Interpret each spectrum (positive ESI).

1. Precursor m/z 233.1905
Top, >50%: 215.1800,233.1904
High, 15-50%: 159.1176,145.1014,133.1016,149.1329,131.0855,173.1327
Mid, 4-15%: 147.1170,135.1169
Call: The ion is C16H25O+. RT 3.7 min.
Annotated peaks: 233.1904 C16H25O+ (precursor) | 215.1800 C16H23+ (H2O lost) | 173.1327 C13H17+ (C3H8O lost) | 159.1176 C12H15+ (C4H10O lost) | 149.1329 C11H17+ (C5H8O lost) | 147.1170 C11H15+ (C5H10O lost) | 145.1014 C11H13+ (C5H12O lost) | 135.1169 C10H15+ (C6H10O lost) | 133.1016 C10H13+ (C6H12O lost) | 131.0855 C10H11+ (C6H14O lost)

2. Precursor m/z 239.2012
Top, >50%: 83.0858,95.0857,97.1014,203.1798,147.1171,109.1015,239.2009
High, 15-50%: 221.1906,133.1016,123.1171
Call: The ion is C15H27O2+. RT 3.9 min.
Annotated peaks: 239.2009 C15H27O2+ (precursor) | 221.1906 C15H25O+ (H2O lost) | 203.1798 C15H23+ (2 H2O lost) | 123.1171 C9H15+ (C6H12O2 lost) | 109.1015 C8H13+ (C7H14O2 lost) | 97.1014 C7H13+ (C8H14O2 lost) | 95.0857 C7H11+ (C8H16O2 lost) | 83.0858 C6H11+ (C9H16O2 lost)

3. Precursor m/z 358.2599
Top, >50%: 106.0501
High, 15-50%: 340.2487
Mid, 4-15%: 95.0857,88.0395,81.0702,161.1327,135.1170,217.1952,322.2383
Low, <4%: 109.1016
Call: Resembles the [M+H]+ spectrum of FA 15:1 amide of serine (m/z 328.2482); the precursor differs by +CH2O. Formula C19H35NO5, [M+H]+. The formula is firmer than the structure. RT 4.2 min.
Annotated peaks: 340.2487 C19H34NO4+ (H2O lost) | 135.1170 C10H15+ | 109.1016 C8H13+ | 106.0501 C3H8NO3+ | 95.0857 C7H11+ | 88.0395 C3H6NO2+ | 81.0702 C6H9+

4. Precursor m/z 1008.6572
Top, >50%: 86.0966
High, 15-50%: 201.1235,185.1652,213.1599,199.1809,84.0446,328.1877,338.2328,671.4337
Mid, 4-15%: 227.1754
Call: [M+H]+ of C51H89N7O13. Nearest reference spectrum Surfactin A, CC(C)CCCCCCCC1CC(=O)NC(CCC(=O)O)C(=O)NC(CC(C)C)C(=O)NC(CC(C)C)C(=O)NC(C(C)C)C(=O)NC(CC(=O)O)C(=O)NC(CC(C)C)C(=O)NC(CC(C)C)C(=O)O1; the fit is partial, so an isomer is as likely. RT 5.7 min.
Annotated peaks: 227.1754 C12H23N2O2+ | 213.1599 C11H21N2O2+ | 201.1235 C9H17N2O3+ | 199.1809 C11H23N2O+ | 185.1652 C10H21N2O+ | 86.0966 C5H12N+ | 84.0446 C4H6NO+

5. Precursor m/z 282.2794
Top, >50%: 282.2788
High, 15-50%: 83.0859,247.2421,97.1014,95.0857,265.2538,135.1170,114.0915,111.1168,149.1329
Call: The ion is C18H36NO+. May be an in-source fragment. RT 5.7 min.
Annotated peaks: 282.2788 C18H36NO+ (precursor) | 265.2538 C18H33O+ (NH3 lost) | 247.2421 C18H31+ (H2O + NH3 lost) | 149.1329 C11H17+ (C7H19NO lost) | 135.1170 C10H15+ (C8H21NO lost) | 114.0915 C6H12NO+ (C12H24 lost) | 111.1168 C8H15+ (C10H21NO lost) | 97.1014 C7H13+ (C11H23NO lost) | 95.0857 C7H11+ (C11H25NO lost) | 83.0859 C6H11+ (C12H25NO lost)

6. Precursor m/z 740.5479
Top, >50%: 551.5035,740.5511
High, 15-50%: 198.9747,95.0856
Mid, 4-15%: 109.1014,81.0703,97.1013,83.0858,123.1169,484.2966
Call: Level 4: C38H79NO10P+. RT 7.2 min.
Annotated peaks: 740.5511 C38H79NO10P+ (precursor) | 551.5035 C35H67O4+ (C3H12NO6P lost) | 123.1169 C9H15+ | 109.1014 C8H13+ | 97.1013 C7H13+ | 95.0856 C7H11+ | 83.0858 C6H11+ | 81.0703 C6H9+

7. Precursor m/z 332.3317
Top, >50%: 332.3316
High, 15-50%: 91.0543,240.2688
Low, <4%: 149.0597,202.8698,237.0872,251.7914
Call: The ion is C23H42N+. RT 7.7 min.
Annotated peaks: 332.3316 C23H42N+ (precursor) | 240.2688 C16H34N+ (C7H8 lost) | 91.0543 C7H7+

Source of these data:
Organism: Bacillus subtilis
MS platform: Q Exactive
Study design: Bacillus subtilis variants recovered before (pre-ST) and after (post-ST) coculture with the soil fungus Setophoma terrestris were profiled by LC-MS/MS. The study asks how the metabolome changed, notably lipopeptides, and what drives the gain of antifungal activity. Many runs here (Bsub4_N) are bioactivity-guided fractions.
Dataset: Bacillus-Fungus interaction IV
